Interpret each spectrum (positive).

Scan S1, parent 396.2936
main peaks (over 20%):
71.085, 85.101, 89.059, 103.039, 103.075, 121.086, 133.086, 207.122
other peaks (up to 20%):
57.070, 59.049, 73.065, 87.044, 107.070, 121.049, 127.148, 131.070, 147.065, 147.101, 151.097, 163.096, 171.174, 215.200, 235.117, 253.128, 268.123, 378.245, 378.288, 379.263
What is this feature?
Ion C19H42NO7+, likely [M+NH4]+ of C19H38O7; structure open. Confidence 0.96. RT 1039 s.
Possible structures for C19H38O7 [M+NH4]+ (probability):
- 2-[2-[2-[2-(2-nonoxyethoxy)ethoxy]ethoxy]ethoxy]acetic acid, CCCCCCCCCOCCOCCOCCOCCOCC(=O)O (in silico) 0.21
- something else 0.79
Assigned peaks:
- m/z 253.128 C10H21O7+
- m/z 215.200 C13H27O2+
- m/z 207.122 C9H19O5+
- m/z 171.174 C11H23O+
- m/z 163.096 C7H15O4+
- m/z 151.097 C6H15O4+
- m/z 147.101 C7H15O3+
- m/z 147.065 C6H11O4+
- m/z 133.086 C6H13O3+
- m/z 131.070 C6H11O3+
- m/z 127.148 C9H19+
- m/z 121.086 C5H13O3+
- m/z 107.070 C4H11O3+
- m/z 103.075 C5H11O2+
- m/z 103.039 C4H7O3+
- m/z 89.059 C4H9O2+
- m/z 87.044 C4H7O2+
- m/z 85.101 C6H13+
- m/z 71.085 C5H11+
- m/z 59.049 C3H7O+

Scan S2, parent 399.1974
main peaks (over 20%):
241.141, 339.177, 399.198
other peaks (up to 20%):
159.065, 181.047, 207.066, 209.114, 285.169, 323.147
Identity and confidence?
Ion C18H32NaO8+, likely [M+Na]+ of C18H32O8; structure open. Likely class: Glycerolipids. Confidence 1.00. RT 964 s.
Possible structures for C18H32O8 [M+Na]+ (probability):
- COC(CCCCCCCC(=O)OC(COC(C)=O)COC(C)=O)OC (in silico) 0.09
- COC(CCCCCCCC(=O)OCC(COC(C)=O)OC(C)=O)OC (in silico) 0.06
- something else 0.85
Assigned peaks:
- m/z 399.198 precursor
- m/z 339.177 C16H28NaO6+ (C2H4O2 lost)
- m/z 285.169 C15H25O5+
- m/z 241.141 C11H22NaO4+
- m/z 209.114 C10H18NaO3+

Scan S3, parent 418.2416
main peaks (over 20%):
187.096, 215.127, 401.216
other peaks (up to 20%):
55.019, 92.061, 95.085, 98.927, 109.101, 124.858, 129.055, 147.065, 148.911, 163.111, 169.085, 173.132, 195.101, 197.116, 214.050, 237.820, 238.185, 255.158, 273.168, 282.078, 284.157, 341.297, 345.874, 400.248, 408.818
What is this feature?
Ion C20H36NO8+, likely [M+NH4]+ of C20H32O8; structure open. Confidence 0.96. RT 986 s.
Assigned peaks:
- m/z 401.216 C20H33O8+ (NH3 lost)
- m/z 273.168 C14H25O5+
- m/z 255.158 C14H23O4+
- m/z 215.127 C11H19O4+
- m/z 187.096 C9H15O4+
- m/z 169.085 C9H13O3+
- m/z 147.065 C6H11O4+
- m/z 129.055 C6H9O3+
- m/z 95.085 C7H11+

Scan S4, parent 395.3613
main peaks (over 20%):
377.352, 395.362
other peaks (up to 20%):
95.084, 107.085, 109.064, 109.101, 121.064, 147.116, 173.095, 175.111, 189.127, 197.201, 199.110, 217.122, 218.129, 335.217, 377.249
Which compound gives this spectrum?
Ion formula probably C24H47N2O2+. Confidence 0.78. RT 1027 s.
Assigned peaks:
- m/z 395.362 precursor
- m/z 377.352 C24H45N2O+ (H2O lost)
- m/z 197.201 C12H25N2+

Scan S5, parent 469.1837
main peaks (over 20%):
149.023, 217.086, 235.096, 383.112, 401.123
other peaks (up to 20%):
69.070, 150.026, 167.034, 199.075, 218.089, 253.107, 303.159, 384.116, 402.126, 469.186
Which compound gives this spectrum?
Ion formula probably C26H29O8+. Confidence 0.58. RT 1010 s.
Assigned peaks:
- m/z 469.186 precursor
- m/z 401.123 C21H21O8+ (C5H8 lost)
- m/z 383.112 C21H19O7+ (C5H10O lost)
- m/z 253.107 C13H17O5+
- m/z 235.096 C13H15O4+
- m/z 217.086 C13H13O3+
- m/z 199.075 C13H11O2+
- m/z 149.023 C8H5O3+
- m/z 69.070 C5H9+

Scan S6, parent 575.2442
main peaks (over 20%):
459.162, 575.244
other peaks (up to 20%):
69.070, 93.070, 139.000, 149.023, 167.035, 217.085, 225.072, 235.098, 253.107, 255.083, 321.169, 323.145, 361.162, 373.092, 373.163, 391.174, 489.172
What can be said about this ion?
Ion C28H40NaO11+, likely [M+Na]+ of C28H40O11; structure open. Confidence 0.94. RT 992 s.
Assigned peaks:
- m/z 575.244 precursor
- m/z 489.172 C23H30NaO10+ (C5H10O lost)
- m/z 459.162 C22H28NaO9+
- m/z 391.174 C21H27O7+
- m/z 373.163 C21H25O6+
- m/z 361.162 C18H26NaO6+
- m/z 323.145 C15H24NaO6+
- m/z 321.169 C18H25O5+
- m/z 255.083 C10H16NaO6+
- m/z 253.107 C13H17O5+
- m/z 225.072 C9H14NaO5+
- m/z 217.085 C13H13O3+
- m/z 149.023 C8H5O3+

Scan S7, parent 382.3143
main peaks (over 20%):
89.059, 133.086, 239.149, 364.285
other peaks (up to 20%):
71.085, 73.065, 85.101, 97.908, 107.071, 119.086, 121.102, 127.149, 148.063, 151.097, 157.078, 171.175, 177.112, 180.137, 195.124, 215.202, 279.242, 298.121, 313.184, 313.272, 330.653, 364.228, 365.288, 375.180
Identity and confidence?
Ion C19H44NO6+, likely [M+NH4]+ of C19H40O6; structure open. Likely class: Organooxygen compounds. Confidence 0.95. RT 1028 s.
Possible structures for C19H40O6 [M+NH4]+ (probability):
- 3,6,9,12,15-Pentaoxatetracosan-1-ol, CCCCCCCCCOCCOCCOCCOCCOCCO 0.30
- CC(C)CCCCCCOCCOCCOCCOCCOCCO 0.05
- CCCCCC(C)CCOCCOCCOCCOCCOCCO 0.03
- something else 0.62
Assigned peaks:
- m/z 239.149 C10H23O6+
- m/z 177.112 C8H17O4+
- m/z 151.097 C6H15O4+
- m/z 133.086 C6H13O3+
- m/z 127.149 C9H19+
- m/z 107.071 C4H11O3+
- m/z 89.059 C4H9O2+
- m/z 85.101 C6H13+
- m/z 73.065 C4H9O+
- m/z 71.085 C5H11+

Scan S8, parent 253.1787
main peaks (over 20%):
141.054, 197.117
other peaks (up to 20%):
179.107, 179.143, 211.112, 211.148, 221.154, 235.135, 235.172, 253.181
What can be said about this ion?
Ion C15H25O3+, likely [M+H]+ of C15H24O3; structure open. Confidence 0.92. RT 998 s.
Assigned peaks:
- m/z 253.181 precursor
- m/z 197.117 C11H17O3+ (C4H8 lost)
- m/z 179.107 C11H15O2+ (C4H10O lost)
- m/z 141.054 C7H9O3+

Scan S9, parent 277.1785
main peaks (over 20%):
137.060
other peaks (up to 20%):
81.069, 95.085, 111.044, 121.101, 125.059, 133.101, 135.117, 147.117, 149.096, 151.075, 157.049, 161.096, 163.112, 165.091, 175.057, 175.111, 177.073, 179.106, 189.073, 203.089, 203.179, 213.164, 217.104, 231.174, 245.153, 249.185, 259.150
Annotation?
Ion formula C17H25O3+; adduct and structure open. Confidence 1.00. RT 1036 s.
Assigned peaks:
- m/z 249.185 C16H25O2+ (CO lost)
- m/z 245.153 C16H21O2+ (CH4O lost)
- m/z 231.174 C16H23O+ (CH2O2 lost)
- m/z 203.179 C15H23+ (C2H2O3 lost)
- m/z 175.111 C12H15O+
- m/z 161.096 C11H13O+
- m/z 147.117 C11H15+
- m/z 137.060 C8H9O2+
- m/z 135.117 C10H15+
- m/z 111.044 C6H7O2+

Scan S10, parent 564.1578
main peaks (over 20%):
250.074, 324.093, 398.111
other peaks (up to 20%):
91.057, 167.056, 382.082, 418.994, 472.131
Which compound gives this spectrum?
Unassigned. RT 1036 s.

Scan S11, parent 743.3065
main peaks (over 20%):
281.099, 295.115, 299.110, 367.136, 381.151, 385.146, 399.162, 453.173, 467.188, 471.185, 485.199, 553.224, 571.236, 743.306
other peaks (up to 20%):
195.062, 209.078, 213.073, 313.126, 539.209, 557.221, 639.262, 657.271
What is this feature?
Ion C33H52NaO17+, likely [M+Na]+ of C33H52O17; structure open. Likely class: Carboxylic acids and derivatives. Confidence 0.98. RT 973 s.
Possible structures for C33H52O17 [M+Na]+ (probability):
- COC(=O)CC(C)OC(=O)CC(C)OC(=O)CC(C)OC(=O)CC(C)OC(=O)CC(C)OC(=O)CC(C)OC(=O)CC(C)OC(=O)CC(C)O (in silico) 0.16
- something else 0.84
Assigned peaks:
- m/z 743.306 precursor
- m/z 657.271 C29H46NaO15+ (C4H6O2 lost)
- m/z 553.224 C25H38NaO12+
- m/z 539.209 C24H36NaO12+
- m/z 471.185 C22H31O11+
- m/z 467.188 C21H32NaO10+
- m/z 385.146 C16H26NaO9+
- m/z 381.151 C17H26NaO8+
- m/z 367.136 C16H24NaO8+
- m/z 313.126 C13H22NaO7+
- m/z 299.110 C12H20NaO7+
- m/z 295.115 C13H20NaO6+
- m/z 281.099 C12H18NaO6+
- m/z 213.073 C8H14NaO5+
- m/z 209.078 C9H14NaO4+
- m/z 195.062 C8H12NaO4+

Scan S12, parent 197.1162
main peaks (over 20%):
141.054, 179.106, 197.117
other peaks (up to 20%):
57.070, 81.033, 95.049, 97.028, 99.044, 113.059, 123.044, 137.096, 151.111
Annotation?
Ion C11H17O3+, likely [M+H]+ of C11H16O3; structure open. Confidence 0.85. RT 987 s.
Possible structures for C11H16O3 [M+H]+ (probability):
- 5,5-dimethyl-2-(2-oxopropyl)cyclohexane-1,3-dione, CC(=O)CC1C(=O)CC(C)(C)CC1=O 0.07
- 2-tert-butyl-4,8-dioxatricyclo[4.2.1.03,7]nonan-5-one, CC(C)(C)C1C2CC3C(=O)OC1C3O2 0.03
- something else 0.90
Assigned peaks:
- m/z 197.117 precursor
- m/z 179.106 C11H15O2+ (H2O lost)
- m/z 151.111 C10H15O+ (CH2O2 lost)
- m/z 141.054 C7H9O3+ (C4H8 lost)
- m/z 137.096 C9H13O+ (C2H4O2 lost)
- m/z 123.044 C7H7O2+ (C4H10O lost)
- m/z 99.044 C5H7O2+ (C6H10O lost)
- m/z 97.028 C5H5O2+

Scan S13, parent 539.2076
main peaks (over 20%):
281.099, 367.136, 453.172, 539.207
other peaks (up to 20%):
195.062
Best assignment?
Ion formula C24H36NaO12+; adduct and structure open. Confidence 1.00. RT 994 s.
Assigned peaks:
- m/z 539.207 precursor
- m/z 453.172 C20H30NaO10+ (C4H6O2 lost)
- m/z 367.136 C16H24NaO8+
- m/z 281.099 C12H18NaO6+
- m/z 195.062 C8H12NaO4+

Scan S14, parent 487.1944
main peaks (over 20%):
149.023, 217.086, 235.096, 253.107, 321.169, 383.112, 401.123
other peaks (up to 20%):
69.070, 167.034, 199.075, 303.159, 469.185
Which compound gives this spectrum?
Ion formula C26H31O9+; adduct and structure open. Confidence 0.94. RT 1010 s.
Assigned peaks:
- m/z 469.185 C26H29O8+ (H2O lost)
- m/z 401.123 C21H21O8+ (C5H10O lost)
- m/z 383.112 C21H19O7+
- m/z 321.169 C18H25O5+
- m/z 253.107 C13H17O5+
- m/z 235.096 C13H15O4+
- m/z 217.086 C13H13O3+
- m/z 199.075 C13H11O2+
- m/z 167.034 C8H7O4+
- m/z 149.023 C8H5O3+
- m/z 69.070 C5H9+

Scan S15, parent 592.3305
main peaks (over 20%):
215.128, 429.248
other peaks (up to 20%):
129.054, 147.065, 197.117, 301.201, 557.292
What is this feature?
Ion C28H50NO12+, likely [M+NH4]+ of C28H46O12; structure open. Confidence 0.95. RT 964 s.
Possible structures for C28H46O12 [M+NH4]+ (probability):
- CC(C)(COC(=O)CCCCC(=O)O)COC(=O)CCCCC(=O)OCC(C)(C)COC(=O)CCCCC(=O)O (in silico) 0.22
- something else 0.78
Assigned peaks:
- m/z 429.248 C22H37O8+
- m/z 215.128 C11H19O4+
- m/z 197.117 C11H17O3+
- m/z 147.065 C6H11O4+
- m/z 129.054 C6H9O3+

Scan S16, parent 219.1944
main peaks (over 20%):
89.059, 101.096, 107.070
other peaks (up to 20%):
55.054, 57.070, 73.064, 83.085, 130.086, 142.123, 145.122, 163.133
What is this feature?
Ion formula C12H27O3+; adduct and structure open. Likely class: Organooxygen compounds. Confidence 1.00. RT 976 s.
Assigned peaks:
- m/z 163.133 C8H19O3+ (C4H8 lost)
- m/z 145.122 C8H17O2+ (C4H10O lost)
- m/z 107.070 C4H11O3+
- m/z 101.096 C6H13O+
- m/z 83.085 C6H11+
- m/z 57.070 C4H9+
- m/z 55.054 C4H7+

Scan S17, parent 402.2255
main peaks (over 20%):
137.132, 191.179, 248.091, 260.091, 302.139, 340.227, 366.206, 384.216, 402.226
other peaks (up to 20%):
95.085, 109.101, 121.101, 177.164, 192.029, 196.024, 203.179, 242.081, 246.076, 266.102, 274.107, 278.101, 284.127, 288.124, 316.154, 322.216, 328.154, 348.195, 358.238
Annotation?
Ion formula C23H32NO5+; adduct and structure open. Confidence 1.00. RT 1002 s.
Assigned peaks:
- m/z 402.226 precursor
- m/z 384.216 C23H30NO4+ (H2O lost)
- m/z 366.206 C23H28NO3+ (2 H2O lost)
- m/z 358.238 C22H32NO3+ (CO2 lost)
- m/z 348.195 C23H26NO2+ (3 H2O lost)
- m/z 340.227 C22H30NO2+ (CH2O3 lost)
- m/z 328.154 C19H22NO4+ (C4H10O lost)
- m/z 322.216 C22H28NO+ (CH4O4 lost)
- m/z 316.154 C18H22NO4+ (C5H10O lost)
- m/z 302.139 C17H20NO4+
- m/z 284.127 C17H18NO3+
- m/z 278.101 C14H16NO5+
- m/z 274.107 C15H16NO4+
- m/z 266.102 C13H16NO5+
- m/z 260.091 C14H14NO4+
- m/z 248.091 C13H14NO4+
- m/z 246.076 C13H12NO4+
- m/z 242.081 C14H12NO3+
- m/z 203.179 C15H23+
- m/z 196.024 C8H6NO5+
- m/z 192.029 C9H6NO4+
- m/z 191.179 C14H23+
- m/z 177.164 C13H21+
- m/z 137.132 C10H17+
- m/z 121.101 C9H13+
- m/z 109.101 C8H13+
- m/z 95.085 C7H11+

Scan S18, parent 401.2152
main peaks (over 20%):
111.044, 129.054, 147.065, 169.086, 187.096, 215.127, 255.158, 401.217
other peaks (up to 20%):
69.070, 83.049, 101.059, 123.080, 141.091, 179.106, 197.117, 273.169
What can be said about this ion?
Ion formula C20H33O8+; adduct and structure open. Confidence 0.95. RT 985 s.
Assigned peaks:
- m/z 401.217 precursor
- m/z 273.169 C14H25O5+
- m/z 255.158 C14H23O4+
- m/z 215.127 C11H19O4+
- m/z 197.117 C11H17O3+
- m/z 187.096 C9H15O4+
- m/z 169.086 C9H13O3+
- m/z 147.065 C6H11O4+
- m/z 129.054 C6H9O3+
- m/z 111.044 C6H7O2+
- m/z 101.059 C5H9O2+
- m/z 69.070 C5H9+

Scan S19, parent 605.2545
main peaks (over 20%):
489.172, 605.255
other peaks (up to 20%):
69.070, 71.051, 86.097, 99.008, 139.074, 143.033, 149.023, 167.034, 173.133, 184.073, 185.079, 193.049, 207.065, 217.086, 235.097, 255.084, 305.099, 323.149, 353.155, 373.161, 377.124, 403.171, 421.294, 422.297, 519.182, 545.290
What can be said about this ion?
No confident match or formula. RT 1000 s.

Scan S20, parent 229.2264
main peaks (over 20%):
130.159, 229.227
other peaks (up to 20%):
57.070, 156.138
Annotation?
Ion C13H29N2O+, likely [M+H]+ of C13H28N2O; structure open. Confidence 0.96. RT 1008 s.
Possible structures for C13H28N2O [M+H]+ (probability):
- 1,1,3-tributylurea, CCCCNC(=O)N(CCCC)CCCC 0.22
- something else 0.78
Assigned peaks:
- m/z 229.227 precursor
- m/z 156.138 C9H18NO+ (C4H11N lost)
- m/z 130.159 C8H20N+ (C5H9NO lost)

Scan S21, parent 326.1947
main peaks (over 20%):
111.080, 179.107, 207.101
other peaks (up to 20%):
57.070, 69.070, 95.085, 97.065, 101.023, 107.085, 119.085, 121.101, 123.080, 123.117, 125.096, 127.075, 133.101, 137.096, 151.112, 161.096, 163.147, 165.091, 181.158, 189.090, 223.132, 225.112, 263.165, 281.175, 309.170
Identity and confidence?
Ion formula probably C17H28NO5+. Confidence 0.88. RT 962 s.
Assigned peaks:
- m/z 281.175 C16H25O4+ (CH3NO lost)
- m/z 225.112 C12H17O4+
- m/z 223.132 C13H19O3+
- m/z 207.101 C12H15O3+
- m/z 181.158 C12H21O+
- m/z 179.107 C11H15O2+
- m/z 165.091 C10H13O2+
- m/z 161.096 C11H13O+
- m/z 151.112 C10H15O+
- m/z 125.096 C8H13O+
- m/z 123.117 C9H15+
- m/z 121.101 C9H13+
- m/z 119.085 C9H11+
- m/z 111.080 C7H11O+
- m/z 101.023 C4H5O3+
- m/z 97.065 C6H9O+
- m/z 95.085 C7H11+
- m/z 57.070 C4H9+

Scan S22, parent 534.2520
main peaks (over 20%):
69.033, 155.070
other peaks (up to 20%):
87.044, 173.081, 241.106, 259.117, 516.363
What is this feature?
Ion C24H40NO12+, likely [M+NH4]+ of C24H36O12; structure open. Likely class: Carboxylic acids and derivatives. Confidence 0.84. RT 995 s.
Possible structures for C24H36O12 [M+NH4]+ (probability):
- CC1CC(=O)OC(C)CC(=O)OC(C)CC(=O)OC(C)CC(=O)OC(C)CC(=O)OC(C)CC(=O)O1 0.41
- something else 0.59
Assigned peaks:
- m/z 259.117 C12H19O6+
- m/z 241.106 C12H17O5+
- m/z 173.081 C8H13O4+
- m/z 155.070 C8H11O3+
- m/z 87.044 C4H7O2+
- m/z 69.033 C4H5O+

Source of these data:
Source given for the study: environmental samples
MS platform: LTQ Orbitrap Elite
Study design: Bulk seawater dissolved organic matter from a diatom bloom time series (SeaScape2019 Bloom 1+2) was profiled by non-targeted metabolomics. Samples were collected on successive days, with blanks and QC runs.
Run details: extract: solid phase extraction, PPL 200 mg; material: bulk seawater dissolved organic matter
Project: IIN - SeaScape2019 Bloom1+2 Bulk Water Community Metabolome (DOM)
